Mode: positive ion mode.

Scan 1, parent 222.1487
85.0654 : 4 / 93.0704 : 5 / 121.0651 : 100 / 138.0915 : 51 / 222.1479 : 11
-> Putatively C5:0 Tyramine (C13H19NO2, [M+H]+): CCCCC(=O)NCCc1ccc(O)cc1. Observed at 586 s.
Peaks: 222.1479 = precursor; 138.0915 = C8H12NO+ (piece *NCCc1ccc(O)cc1); 121.0651 = C8H9O+ (piece *CCc1ccc(O)cc1); 93.0704 = C7H9+; 85.0654 = C5H9O+ (piece *C(=O)CCCC)

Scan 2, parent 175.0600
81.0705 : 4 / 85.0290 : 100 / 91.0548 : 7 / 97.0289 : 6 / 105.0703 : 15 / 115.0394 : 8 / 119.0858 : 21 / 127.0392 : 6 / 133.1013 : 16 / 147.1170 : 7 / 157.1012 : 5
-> The ion is C7H11O5+. Confidence 1.00. Observed at 587 s.
Peaks: 127.0392 = C6H7O3+; 115.0394 = C5H7O3+; 97.0289 = C5H5O2+; 85.0290 = C4H5O2+
Candidates for C7H12O6 [M+H-H2O]+, with the chance of each: CC(=O)OC1C(CO)OC(O)C1O, p=24%; CC(=O)OC1C(O)OC(CO)C1O, p=20%; CC(=O)OC1OC(CO)C(O)C1O, p=6%; not listed, p=50%

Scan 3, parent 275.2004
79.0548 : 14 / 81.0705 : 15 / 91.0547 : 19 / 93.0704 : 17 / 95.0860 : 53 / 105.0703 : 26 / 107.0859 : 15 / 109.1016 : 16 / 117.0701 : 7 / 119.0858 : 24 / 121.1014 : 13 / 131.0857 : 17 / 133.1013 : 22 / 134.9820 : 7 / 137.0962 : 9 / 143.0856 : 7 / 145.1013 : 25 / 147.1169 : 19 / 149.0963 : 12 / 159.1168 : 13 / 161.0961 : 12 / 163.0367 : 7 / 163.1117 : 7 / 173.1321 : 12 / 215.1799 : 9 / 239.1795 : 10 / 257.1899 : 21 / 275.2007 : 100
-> The ion is C18H27O2+. Confidence 1.00. Observed at 587 s.
Peaks: 275.2007 = precursor; 257.1899 = C18H25O+; 239.1795 = C18H23+; 215.1799 = C16H23+; 173.1321 = C13H17+; 163.1117 = C11H15O+; 161.0961 = C11H13O+; 159.1168 = C12H15+; 149.0963 = C10H13O+; 147.1169 = C11H15+; 145.1013 = C11H13+; 143.0856 = C11H11+; 137.0962 = C9H13O+; 133.1013 = C10H13+; 131.0857 = C10H11+; 121.1014 = C9H13+; 119.0858 = C9H11+; 117.0701 = C9H9+; 109.1016 = C8H13+; 107.0859 = C8H11+; 105.0703 = C8H9+; 95.0860 = C7H11+; 93.0704 = C7H9+; 91.0547 = C7H7+; 81.0705 = C6H9+; 79.0548 = C6H7+

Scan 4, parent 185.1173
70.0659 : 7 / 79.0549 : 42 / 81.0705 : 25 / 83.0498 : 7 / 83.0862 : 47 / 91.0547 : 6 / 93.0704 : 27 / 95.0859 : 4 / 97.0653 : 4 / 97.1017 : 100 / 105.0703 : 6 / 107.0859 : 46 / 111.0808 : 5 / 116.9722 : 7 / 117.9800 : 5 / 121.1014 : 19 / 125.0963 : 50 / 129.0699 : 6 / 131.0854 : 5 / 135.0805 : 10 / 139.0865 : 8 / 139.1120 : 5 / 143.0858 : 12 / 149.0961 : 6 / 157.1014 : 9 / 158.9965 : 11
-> The ion is C10H17O3+. Confidence 1.00. Observed at 595 s.
Peaks: 149.0961 = C10H13O+; 139.1120 = C9H15O+; 135.0805 = C9H11O+; 131.0854 = C10H11+; 125.0963 = C8H13O+; 121.1014 = C9H13+; 111.0808 = C7H11O+; 107.0859 = C8H11+; 105.0703 = C8H9+; 97.1017 = C7H13+; 97.0653 = C6H9O+; 95.0859 = C7H11+; 93.0704 = C7H9+; 91.0547 = C7H7+; 83.0862 = C6H11+; 83.0498 = C5H7O+; 81.0705 = C6H9+; 79.0549 = C6H7+

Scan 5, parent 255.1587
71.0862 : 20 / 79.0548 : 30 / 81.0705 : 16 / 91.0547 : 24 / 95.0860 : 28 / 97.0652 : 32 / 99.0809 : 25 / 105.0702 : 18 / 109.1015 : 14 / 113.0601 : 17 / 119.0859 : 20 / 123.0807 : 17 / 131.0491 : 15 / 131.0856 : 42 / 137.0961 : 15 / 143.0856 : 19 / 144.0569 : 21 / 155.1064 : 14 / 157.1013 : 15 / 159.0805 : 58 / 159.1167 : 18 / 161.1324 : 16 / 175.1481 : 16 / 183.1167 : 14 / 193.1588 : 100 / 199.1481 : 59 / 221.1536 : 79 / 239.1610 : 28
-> The ion is C14H23O4+. Confidence 1.00. Observed at 597 s.
Peaks: 193.1588 = C13H21O+; 183.1167 = C14H15+; 175.1481 = C13H19+; 161.1324 = C12H17+; 159.1167 = C12H15+; 159.0805 = C11H11O+; 157.1013 = C12H13+; 155.1064 = C9H15O2+; 143.0856 = C11H11+; 137.0961 = C9H13O+; 131.0856 = C10H11+; 131.0491 = C9H7O+; 123.0807 = C8H11O+; 119.0859 = C9H11+; 113.0601 = C6H9O2+; 109.1015 = C8H13+; 105.0702 = C8H9+; 99.0809 = C6H11O+; 97.0652 = C6H9O+; 95.0860 = C7H11+; 91.0547 = C7H7+; 81.0705 = C6H9+; 79.0548 = C6H7+; 71.0862 = C5H11+

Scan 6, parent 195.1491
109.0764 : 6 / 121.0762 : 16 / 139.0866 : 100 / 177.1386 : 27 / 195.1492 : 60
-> The ion is C11H19N2O+. Class: Diazines. Confidence 1.00. Observed at 597 s.
Peaks: 195.1492 = precursor; 177.1386 = C11H17N2+; 139.0866 = C7H11N2O+; 121.0762 = C7H9N2+; 109.0764 = C6H9N2+

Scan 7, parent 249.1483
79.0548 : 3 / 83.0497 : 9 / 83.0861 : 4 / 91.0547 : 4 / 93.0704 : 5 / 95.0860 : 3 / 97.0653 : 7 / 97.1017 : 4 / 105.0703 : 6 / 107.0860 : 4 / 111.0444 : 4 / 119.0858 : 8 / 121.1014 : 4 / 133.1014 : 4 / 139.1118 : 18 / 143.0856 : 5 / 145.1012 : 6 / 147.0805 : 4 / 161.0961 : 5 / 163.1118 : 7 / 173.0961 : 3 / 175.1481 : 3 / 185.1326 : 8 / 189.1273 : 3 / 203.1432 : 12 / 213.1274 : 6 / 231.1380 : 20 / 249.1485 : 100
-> Ion C15H21O3+, likely [M+H]+ of C15H20O3; structure open. Confidence 0.97. Observed at 599 s.
Peaks: 249.1485 = precursor; 231.1380 = C15H19O2+; 213.1274 = C15H17O+; 203.1432 = C14H19O+; 189.1273 = C13H17O+; 185.1326 = C14H17+; 175.1481 = C13H19+; 173.0961 = C12H13O+; 163.1118 = C11H15O+; 161.0961 = C11H13O+; 147.0805 = C10H11O+; 145.1012 = C11H13+; 143.0856 = C11H11+; 139.1118 = C9H15O+; 133.1014 = C10H13+; 121.1014 = C9H13+; 119.0858 = C9H11+; 111.0444 = C6H7O2+; 107.0860 = C8H11+; 105.0703 = C8H9+; 97.1017 = C7H13+; 97.0653 = C6H9O+; 95.0860 = C7H11+; 93.0704 = C7H9+; 91.0547 = C7H7+; 83.0861 = C6H11+; 83.0497 = C5H7O+; 79.0548 = C6H7+

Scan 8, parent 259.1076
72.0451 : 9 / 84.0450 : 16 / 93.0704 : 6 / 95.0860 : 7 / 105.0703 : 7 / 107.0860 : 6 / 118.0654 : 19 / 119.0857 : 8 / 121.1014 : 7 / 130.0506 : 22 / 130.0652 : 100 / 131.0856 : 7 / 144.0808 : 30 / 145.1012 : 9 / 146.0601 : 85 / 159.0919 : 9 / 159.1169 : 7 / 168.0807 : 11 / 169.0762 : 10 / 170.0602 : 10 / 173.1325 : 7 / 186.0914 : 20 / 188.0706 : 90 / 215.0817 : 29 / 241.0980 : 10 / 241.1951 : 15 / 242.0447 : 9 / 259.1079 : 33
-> Ion C14H15N2O3+, likely [M+H]+ of C14H14N2O3; structure open. Confidence 0.94. Observed at 603 s.
Peaks: 259.1079 = precursor; 241.0980 = C14H13N2O2+; 215.0817 = C12H11N2O2+; 188.0706 = C11H10NO2+; 186.0914 = C12H12NO+; 170.0602 = C11H8NO+; 169.0762 = C11H9N2+; 168.0807 = C12H10N+; 159.1169 = C12H15+; 159.0919 = C10H11N2+; 146.0601 = C9H8NO+; 145.1012 = C11H13+; 144.0808 = C10H10N+; 131.0856 = C10H11+; 130.0652 = C9H8N+; 130.0506 = C5H8NO3+; 119.0857 = C9H11+; 118.0654 = C8H8N+; 107.0860 = C8H11+; 105.0703 = C8H9+; 95.0860 = C7H11+; 93.0704 = C7H9+; 84.0450 = C4H6NO+; 72.0451 = C3H6NO+

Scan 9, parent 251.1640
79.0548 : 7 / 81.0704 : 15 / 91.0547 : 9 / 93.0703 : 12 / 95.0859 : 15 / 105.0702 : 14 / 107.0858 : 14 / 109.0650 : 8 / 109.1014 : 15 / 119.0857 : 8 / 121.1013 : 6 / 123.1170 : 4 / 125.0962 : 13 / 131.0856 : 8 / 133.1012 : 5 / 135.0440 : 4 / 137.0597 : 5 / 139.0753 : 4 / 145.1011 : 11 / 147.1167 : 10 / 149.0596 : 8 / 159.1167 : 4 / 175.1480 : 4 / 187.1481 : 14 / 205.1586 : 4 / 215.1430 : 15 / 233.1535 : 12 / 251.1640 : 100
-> The ion is C15H23O3+. Confidence 1.00. Observed at 604 s.
Peaks: 251.1640 = precursor; 233.1535 = C15H21O2+; 215.1430 = C15H19O+; 205.1586 = C14H21O+; 187.1481 = C14H19+; 175.1480 = C13H19+; 159.1167 = C12H15+; 149.0596 = C9H9O2+; 147.1167 = C11H15+; 145.1011 = C11H13+; 139.0753 = C8H11O2+; 137.0597 = C8H9O2+; 135.0440 = C8H7O2+; 133.1012 = C10H13+; 131.0856 = C10H11+; 125.0962 = C8H13O+; 123.1170 = C9H15+; 121.1013 = C9H13+; 119.0857 = C9H11+; 109.1014 = C8H13+; 109.0650 = C7H9O+; 107.0858 = C8H11+; 105.0702 = C8H9+; 95.0859 = C7H11+; 93.0703 = C7H9+; 91.0547 = C7H7+; 81.0704 = C6H9+; 79.0548 = C6H7+

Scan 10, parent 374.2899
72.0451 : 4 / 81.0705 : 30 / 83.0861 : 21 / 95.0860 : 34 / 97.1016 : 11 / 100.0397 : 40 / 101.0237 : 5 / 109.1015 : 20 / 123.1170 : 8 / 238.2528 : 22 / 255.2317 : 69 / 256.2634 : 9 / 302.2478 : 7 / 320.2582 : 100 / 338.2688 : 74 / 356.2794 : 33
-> Ion C20H40NO5+, likely [M+H]+ of C20H39NO5; structure open. Class: Fatty Acyls. Confidence 0.99. Observed at 604 s.
Peaks: 356.2794 = C20H38NO4+; 338.2688 = C20H36NO3+; 320.2582 = C20H34NO2+; 302.2478 = C20H32NO+; 256.2634 = C16H34NO+; 255.2317 = C16H31O2+; 238.2528 = C16H32N+; 123.1170 = C9H15+; 109.1015 = C8H13+; 101.0237 = C4H5O3+; 100.0397 = C4H6NO2+; 97.1016 = C7H13+; 95.0860 = C7H11+; 83.0861 = C6H11+; 81.0705 = C6H9+; 72.0451 = C3H6NO+

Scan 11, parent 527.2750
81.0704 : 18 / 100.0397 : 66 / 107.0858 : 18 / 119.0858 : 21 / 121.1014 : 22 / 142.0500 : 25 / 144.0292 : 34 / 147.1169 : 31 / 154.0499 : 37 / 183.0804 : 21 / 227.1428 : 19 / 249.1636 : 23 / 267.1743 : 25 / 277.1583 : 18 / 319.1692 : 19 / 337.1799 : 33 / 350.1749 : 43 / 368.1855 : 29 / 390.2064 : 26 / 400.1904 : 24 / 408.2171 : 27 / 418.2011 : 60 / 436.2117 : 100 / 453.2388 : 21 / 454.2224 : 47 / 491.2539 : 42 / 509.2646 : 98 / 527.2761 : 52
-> Ion C29H39N2O7+, likely [M+H]+ of C29H38N2O7; structure open. Confidence 0.86. Observed at 605 s.
Peaks: 527.2761 = precursor; 509.2646 = C29H37N2O6+; 491.2539 = C29H35N2O5+; 454.2224 = C26H32NO6+; 453.2388 = C26H33N2O5+; 436.2117 = C26H30NO5+; 418.2011 = C26H28NO4+; 408.2171 = C25H30NO4+; 400.1904 = C26H26NO3+; 390.2064 = C25H28NO3+; 368.1855 = C22H26NO4+; 350.1749 = C22H24NO3+; 337.1799 = C22H25O3+; 319.1692 = C22H23O2+; 277.1583 = C20H21O+; 267.1743 = C19H23O+; 249.1636 = C19H21+; 227.1428 = C16H19O+; 183.0804 = C13H11O+; 154.0499 = C7H8NO3+; 147.1169 = C11H15+; 144.0292 = C5H6NO4+; 142.0500 = C6H8NO3+; 121.1014 = C9H13+; 119.0858 = C9H11+; 107.0858 = C8H11+; 100.0397 = C4H6NO2+; 81.0704 = C6H9+
Candidates for C29H38N2O7 [M+H]+, with the chance of each: 10-epi-hydroxymaltophilin, CCC1CC2CC3C4CC=CC(=O)NCCC(O)C5NC(=O)C(=C(O)C=CC4CC(=O)C3C2(O)C1C)C5=O, p=10%; not listed, p=90%

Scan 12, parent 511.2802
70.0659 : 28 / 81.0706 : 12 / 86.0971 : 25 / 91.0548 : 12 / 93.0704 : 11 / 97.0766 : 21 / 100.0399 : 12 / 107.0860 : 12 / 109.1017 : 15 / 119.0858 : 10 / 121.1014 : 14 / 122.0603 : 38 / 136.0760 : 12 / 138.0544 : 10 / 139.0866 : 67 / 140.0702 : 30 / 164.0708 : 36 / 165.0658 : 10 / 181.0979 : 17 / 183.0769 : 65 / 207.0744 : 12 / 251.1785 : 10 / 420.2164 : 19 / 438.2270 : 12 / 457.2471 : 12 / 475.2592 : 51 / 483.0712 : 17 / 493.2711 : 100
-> The ion is C29H39N2O6+. Class: Prenol lipids. Confidence 1.00. Observed at 606 s.
Peaks: 493.2711 = C29H37N2O5+; 475.2592 = C29H35N2O4+; 457.2471 = C26H35NO6+•; 438.2270 = C26H32NO5+; 420.2164 = C26H30NO4+; 183.0769 = C8H11N2O3+; 181.0979 = C9H13N2O2+; 165.0658 = C8H9N2O2+; 164.0708 = C9H10NO2+; 140.0702 = C7H10NO2+; 139.0866 = C7H11N2O+; 138.0544 = C7H8NO2+; 136.0760 = C8H10NO+; 122.0603 = C7H8NO+; 121.1014 = C9H13+; 119.0858 = C9H11+; 109.1017 = C8H13+; 107.0860 = C8H11+; 100.0399 = C4H6NO2+; 97.0766 = C5H9N2+; 93.0704 = C7H9+; 91.0548 = C7H7+; 86.0971 = C5H12N+; 81.0706 = C6H9+; 70.0659 = C4H8N+

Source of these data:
Sample origin: Streptomyces clavuligerus
Sample: strain: ATCC 27064
Title: Streptomyces clavuligerus Lab
MassIVE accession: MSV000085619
